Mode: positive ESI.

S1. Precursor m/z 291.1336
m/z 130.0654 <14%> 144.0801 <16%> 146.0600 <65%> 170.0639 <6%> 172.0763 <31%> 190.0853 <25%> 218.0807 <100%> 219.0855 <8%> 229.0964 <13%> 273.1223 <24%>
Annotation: Ion C15H19N2O4+, likely [M+H]+ of C15H18N2O4; structure open. (p = 0.75). Elutes at 294 s.
Assigned peaks: 130.0654 = C9H8N+ loss of C6H11NO4; 144.0801 = C10H10N+ loss of C5H9NO4; 146.0600 = C9H8NO+ loss of C6H11NO3; 172.0763 = C11H10NO+ loss of C4H9NO3; 218.0807 = C12H12NO3+ loss of C3H7NO; 229.0964 = C13H13N2O2+ loss of C2H6O2; 273.1223 = C15H17N2O3+ loss of H2O

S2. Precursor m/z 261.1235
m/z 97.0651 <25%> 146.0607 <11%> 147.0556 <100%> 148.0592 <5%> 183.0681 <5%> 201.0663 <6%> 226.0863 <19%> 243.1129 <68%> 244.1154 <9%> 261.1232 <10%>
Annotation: Ion formula C14H17N2O3+; adduct and structure open. (p = 1.00). Elutes at 309 s.
Assigned peaks: 97.0651 = C6H9O+ loss of C8H8N2O2; 146.0607 = C9H8NO+ loss of C5H9NO2; 147.0556 = C8H7N2O+ loss of C6H10O2; 201.0663 = C11H9N2O2+ loss of C3H8O; 226.0863 = C14H12NO2+ loss of H2O + NH3; 243.1129 = C14H15N2O2+ loss of H2O; 261.1232 = precursor

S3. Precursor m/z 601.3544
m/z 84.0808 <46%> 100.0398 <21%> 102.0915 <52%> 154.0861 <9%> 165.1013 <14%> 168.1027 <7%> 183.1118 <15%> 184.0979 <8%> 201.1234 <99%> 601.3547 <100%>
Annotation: [M+H]+, C27H48N6O9, O=C1CCC(=O)N(O)CCCCCNC(=O)CCC(=O)N(O)CCCCCNC(=O)CCC(=O)N(O)CCCCCN1, deferrioxamine E [level 2]. Belongs to Macrolactams. Elutes at 295 s.
Assigned peaks: 84.0808 = C5H10N+; 100.0398 = C4H6NO2+; 102.0915 = C5H12NO+; 154.0861 = C8H12NO2+; 165.1013 = C7H11N5+•; 168.1027 = C9H14NO2+; 183.1118 = C7H13N5O+•; 184.0979 = C9H14NO3+; 201.1234 = C9H17N2O3+; 601.3547 = precursor

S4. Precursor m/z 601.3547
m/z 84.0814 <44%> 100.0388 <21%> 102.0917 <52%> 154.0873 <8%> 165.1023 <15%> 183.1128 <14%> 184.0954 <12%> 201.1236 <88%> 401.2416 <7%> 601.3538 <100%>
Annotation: [M+H]+ of deferrioxamine E (C27H48N6O9); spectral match. O=C1CCC(=O)N(O)CCCCCNC(=O)CCC(=O)N(O)CCCCCNC(=O)CCC(=O)N(O)CCCCCN1. (Macrolactams). Elutes at 296 s.
Assigned peaks: 84.0814 = C5H10N+; 100.0388 = C4H6NO2+; 102.0917 = C5H12NO+; 154.0873 = C8H12NO2+; 165.1023 = C9H13N2O+; 183.1128 = C9H15N2O2+; 184.0954 = C7H12N4O2+•; 201.1236 = C9H17N2O3+; 601.3538 = precursor

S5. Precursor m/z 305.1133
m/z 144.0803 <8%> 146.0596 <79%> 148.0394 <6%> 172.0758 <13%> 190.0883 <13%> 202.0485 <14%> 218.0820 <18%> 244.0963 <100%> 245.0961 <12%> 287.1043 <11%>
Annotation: Level 4: C15H16N2O5 | [M+H]+. Elutes at 295 s.
Assigned peaks: 144.0803 = C10H10N+ loss of C5H7NO5; 146.0596 = C9H8NO+ loss of C6H9NO4; 148.0394 = C8H6NO2+ loss of C7H11NO3; 172.0758 = C11H10NO+ loss of C4H7NO4; 218.0820 = C12H12NO3+ loss of C3H5NO2; 244.0963 = C14H14NO3+ loss of CH3NO2; 287.1043 = C15H15N2O4+ loss of H2O

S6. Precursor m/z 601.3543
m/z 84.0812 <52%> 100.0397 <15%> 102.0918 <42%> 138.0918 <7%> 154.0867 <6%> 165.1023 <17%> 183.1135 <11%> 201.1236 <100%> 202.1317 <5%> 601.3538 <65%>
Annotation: [M+H]+, C27H48N6O9, O=C1CCC(=O)N(O)CCCCCNC(=O)CCC(=O)N(O)CCCCCNC(=O)CCC(=O)N(O)CCCCCN1, deferrioxamine E [level 2]. Elutes at 301 s.
Assigned peaks: 84.0812 = C5H10N+; 100.0397 = C4H6NO2+; 102.0918 = C5H12NO+; 138.0918 = C8H12NO+; 154.0867 = C8H12NO2+; 165.1023 = C9H13N2O+; 183.1135 = C9H15N2O2+; 201.1236 = C9H17N2O3+; 601.3538 = precursor

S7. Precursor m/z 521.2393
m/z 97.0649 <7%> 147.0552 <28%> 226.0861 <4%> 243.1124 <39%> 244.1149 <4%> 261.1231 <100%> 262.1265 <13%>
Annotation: Ion formula C28H33N4O6+; adduct and structure open. (p = 0.94). Elutes at 310 s.
Assigned peaks: 97.0649 = C6H9O+; 147.0552 = C8H7N2O+; 226.0861 = C14H12NO2+; 243.1124 = C14H15N2O2+; 261.1231 = C14H17N2O3+

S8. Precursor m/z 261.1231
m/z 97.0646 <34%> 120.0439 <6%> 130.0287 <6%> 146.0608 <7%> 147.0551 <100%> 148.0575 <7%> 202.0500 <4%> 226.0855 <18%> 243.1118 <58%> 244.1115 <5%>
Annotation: Ion formula C14H17N2O3+; adduct and structure open. Class: Diazanaphthalenes. (p = 1.00). Elutes at 312 s.
Assigned peaks: 97.0646 = C6H9O+ loss of C8H8N2O2; 120.0439 = C7H6NO+ loss of C7H11NO2; 146.0608 = C9H8NO+ loss of C5H9NO2; 147.0551 = C8H7N2O+ loss of C6H10O2; 202.0500 = C11H8NO3+ loss of C3H9N; 226.0855 = C14H12NO2+ loss of H2O + NH3; 243.1118 = C14H15N2O2+ loss of H2O

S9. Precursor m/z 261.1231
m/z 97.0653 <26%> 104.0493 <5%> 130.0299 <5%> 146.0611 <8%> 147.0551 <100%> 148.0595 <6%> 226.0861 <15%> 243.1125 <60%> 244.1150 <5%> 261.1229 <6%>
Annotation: Ion formula C14H17N2O3+; adduct and structure open. Class: Diazanaphthalenes. (p = 1.00). Elutes at 308 s.
Assigned peaks: 97.0653 = C6H9O+ loss of C8H8N2O2; 104.0493 = C7H6N+ loss of C7H11NO3; 146.0611 = C9H8NO+ loss of C5H9NO2; 147.0551 = C8H7N2O+ loss of C6H10O2; 226.0861 = C14H12NO2+ loss of H2O + NH3; 243.1125 = C14H15N2O2+ loss of H2O; 261.1229 = precursor

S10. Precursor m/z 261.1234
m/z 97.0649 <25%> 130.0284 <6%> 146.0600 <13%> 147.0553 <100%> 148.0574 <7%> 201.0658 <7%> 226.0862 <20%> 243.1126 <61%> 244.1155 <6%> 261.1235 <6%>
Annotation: Ion formula C14H17N2O3+; adduct and structure open. Class: Diazanaphthalenes. (p = 1.00). Elutes at 311 s.
Assigned peaks: 97.0649 = C6H9O+ loss of C8H8N2O2; 146.0600 = C9H8NO+ loss of C5H9NO2; 147.0553 = C8H7N2O+ loss of C6H10O2; 201.0658 = C11H9N2O2+ loss of C3H8O; 226.0862 = C14H12NO2+ loss of H2O + NH3; 243.1126 = C14H15N2O2+ loss of H2O; 261.1235 = precursor

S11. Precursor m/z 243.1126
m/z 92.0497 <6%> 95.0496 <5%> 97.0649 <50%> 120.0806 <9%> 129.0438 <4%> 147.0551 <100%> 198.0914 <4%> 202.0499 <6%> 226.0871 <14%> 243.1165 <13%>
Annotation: Ion formula C14H15N2O2+; adduct and structure open. (p = 0.99). Elutes at 309 s.
Assigned peaks: 92.0497 = C6H6N+ loss of C8H9NO2; 95.0496 = C6H7O+ loss of C8H8N2O; 97.0649 = C6H9O+ loss of C8H6N2O; 120.0806 = C8H10N+ loss of C6H5NO2; 147.0551 = C8H7N2O+ loss of C6H8O; 198.0914 = C13H12NO+ loss of CH3NO; 226.0871 = C14H12NO2+ loss of NH3

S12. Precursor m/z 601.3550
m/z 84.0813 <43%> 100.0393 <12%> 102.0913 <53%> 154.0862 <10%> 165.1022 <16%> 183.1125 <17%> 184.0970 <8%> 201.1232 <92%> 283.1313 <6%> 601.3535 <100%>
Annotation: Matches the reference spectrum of deferrioxamine E. Formula C27H48N6O9, ion [M+H]+, structure O=C1CCC(=O)N(O)CCCCCNC(=O)CCC(=O)N(O)CCCCCNC(=O)CCC(=O)N(O)CCCCCN1. No standard was run, so an isomer is possible. (Macrolactams). Elutes at 294 s.
Assigned peaks: 84.0813 = C5H10N+; 100.0393 = C4H6NO2+; 102.0913 = C5H12NO+; 154.0862 = C8H12NO2+; 165.1022 = C9H13N2O+; 183.1125 = C9H15N2O2+; 184.0970 = C9H14NO3+; 201.1232 = C9H17N2O3+; 283.1313 = C14H15N6O+; 601.3535 = precursor

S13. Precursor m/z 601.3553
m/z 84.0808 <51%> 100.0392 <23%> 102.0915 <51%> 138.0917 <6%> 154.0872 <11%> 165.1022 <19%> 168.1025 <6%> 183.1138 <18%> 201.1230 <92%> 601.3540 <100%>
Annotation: deferrioxamine E, C27H48N6O9, [M+H]+, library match (level 2). SMILES O=C1CCC(=O)N(O)CCCCCNC(=O)CCC(=O)N(O)CCCCCNC(=O)CCC(=O)N(O)CCCCCN1. Elutes at 297 s.
Assigned peaks: 84.0808 = C5H10N+; 100.0392 = C4H6NO2+; 102.0915 = C5H12NO+; 138.0917 = C8H12NO+; 154.0872 = C8H12NO2+; 165.1022 = C9H13N2O+; 168.1025 = C9H14NO2+; 183.1138 = C9H15N2O2+; 201.1230 = C9H17N2O3+; 601.3540 = precursor

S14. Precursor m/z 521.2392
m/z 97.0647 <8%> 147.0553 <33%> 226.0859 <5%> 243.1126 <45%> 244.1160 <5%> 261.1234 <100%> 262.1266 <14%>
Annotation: Ion formula C28H33N4O6+; adduct and structure open. (p = 0.94). Elutes at 309 s.
Assigned peaks: 97.0647 = C6H9O+; 147.0553 = C8H7N2O+; 226.0859 = C14H12NO2+; 243.1126 = C14H15N2O2+; 261.1234 = C14H17N2O3+

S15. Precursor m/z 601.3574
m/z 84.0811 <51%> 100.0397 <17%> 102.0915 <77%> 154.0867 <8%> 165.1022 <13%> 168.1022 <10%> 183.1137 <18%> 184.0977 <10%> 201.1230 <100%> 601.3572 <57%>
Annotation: C27H48N6O9, seen as [M+H]+. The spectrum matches deferrioxamine E, O=C1CCC(=O)N(O)CCCCCNC(=O)CCC(=O)N(O)CCCCCNC(=O)CCC(=O)N(O)CCCCCN1 (MSI level 2). Elutes at 302 s.
Assigned peaks: 84.0811 = C5H10N+; 100.0397 = C4H6NO2+; 102.0915 = C5H12NO+; 154.0867 = C8H12NO2+; 165.1022 = C9H13N2O+; 168.1022 = C9H14NO2+; 183.1137 = C9H15N2O2+; 184.0977 = C9H14NO3+; 201.1230 = C9H17N2O3+; 601.3572 = precursor

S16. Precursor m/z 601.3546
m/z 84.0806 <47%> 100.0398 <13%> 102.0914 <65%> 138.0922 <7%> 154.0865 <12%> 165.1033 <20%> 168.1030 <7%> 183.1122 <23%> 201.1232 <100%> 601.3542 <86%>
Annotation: Level 2: deferrioxamine E | C27H48N6O9 | [M+H]+ | O=C1CCC(=O)N(O)CCCCCNC(=O)CCC(=O)N(O)CCCCCNC(=O)CCC(=O)N(O)CCCCCN1. Compound class: Macrolactams. Elutes at 299 s.
Assigned peaks: 84.0806 = C5H10N+; 100.0398 = C4H6NO2+; 102.0914 = C5H12NO+; 138.0922 = C8H12NO+; 154.0865 = C8H12NO2+; 165.1033 = C9H13N2O+; 168.1030 = C9H14NO2+; 183.1122 = C9H15N2O2+; 201.1232 = C9H17N2O3+; 601.3542 = precursor

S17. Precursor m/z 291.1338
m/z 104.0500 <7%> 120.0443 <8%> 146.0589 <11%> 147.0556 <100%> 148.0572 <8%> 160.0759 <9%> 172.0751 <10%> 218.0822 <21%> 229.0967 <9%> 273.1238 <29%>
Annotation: Ion C15H19N2O4+, likely [M+H]+ of C15H18N2O4; structure open. (p = 0.88). Elutes at 298 s.
Assigned peaks: 104.0500 = C7H6N+ loss of C8H13NO4; 120.0443 = C7H6NO+ loss of C8H13NO3; 147.0556 = C8H7N2O+ loss of C7H12O3; 160.0759 = C10H10NO+ loss of C5H9NO3; 172.0751 = C11H10NO+ loss of C4H9NO3; 218.0822 = C12H12NO3+ loss of C3H7NO; 229.0967 = C13H13N2O2+ loss of C2H6O2; 273.1238 = C15H17N2O3+ loss of H2O

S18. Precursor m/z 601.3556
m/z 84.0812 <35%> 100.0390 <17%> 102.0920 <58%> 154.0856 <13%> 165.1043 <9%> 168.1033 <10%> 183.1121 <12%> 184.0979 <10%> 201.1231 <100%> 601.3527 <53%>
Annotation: C27H48N6O9, seen as [M+H]+. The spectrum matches deferrioxamine E, C1(=O)CCC(=O)N(O)CCCCCNC(=O)CCC(=O)N(O)CCCCCNC(=O)CCC(=O)N(O)CCCCCN1 (MSI level 2). Elutes at 303 s.
Assigned peaks: 84.0812 = C5H10N+; 100.0390 = C4H6NO2+; 102.0920 = C5H12NO+; 154.0856 = C8H12NO2+; 183.1121 = C9H15N2O2+; 184.0979 = C9H14NO3+; 201.1231 = C9H17N2O3+; 601.3527 = precursor

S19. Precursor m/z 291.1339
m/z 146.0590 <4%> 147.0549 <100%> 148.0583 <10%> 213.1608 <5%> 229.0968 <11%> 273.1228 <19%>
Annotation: Ion C15H19N2O4+, likely [M+H]+ of C15H18N2O4; structure open. (p = 0.89). Elutes at 302 s.
Assigned peaks: 147.0549 = C8H7N2O+ loss of C7H12O3; 229.0968 = C13H13N2O2+ loss of C2H6O2; 273.1228 = C15H17N2O3+ loss of H2O

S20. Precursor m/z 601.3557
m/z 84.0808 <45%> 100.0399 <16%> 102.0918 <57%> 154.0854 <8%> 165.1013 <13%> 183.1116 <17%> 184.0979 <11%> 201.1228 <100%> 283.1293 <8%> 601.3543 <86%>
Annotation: C27H48N6O9, seen as [M+H]+. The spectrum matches deferrioxamine E, O=C1CCC(=O)N(O)CCCCCNC(=O)CCC(=O)N(O)CCCCCNC(=O)CCC(=O)N(O)CCCCCN1 (MSI level 2). Compound class: Macrolactams. Elutes at 298 s.
Assigned peaks: 84.0808 = C5H10N+; 100.0399 = C4H6NO2+; 102.0918 = C5H12NO+; 165.1013 = C7H11N5+•; 183.1116 = C7H13N5O+•; 184.0979 = C9H14NO3+; 201.1228 = C9H17N2O3+; 601.3543 = precursor

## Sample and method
Source: Streptomyces sp. BRA-346
Mass spectrometer: ESI-qQTOF Impact II
Extract: ethyl acetate crude extract
Method: positive mode UPLC-MS/MS
Medium: TSBY
Project: Streptomyces sp. BRA-346 CultureMediaVariation
Keywords: Marine Bacteria, Epoxyketone peptides, Proteasome inhibitors, Lipopeptides, Metabolomics, NP3_MS_Workflow
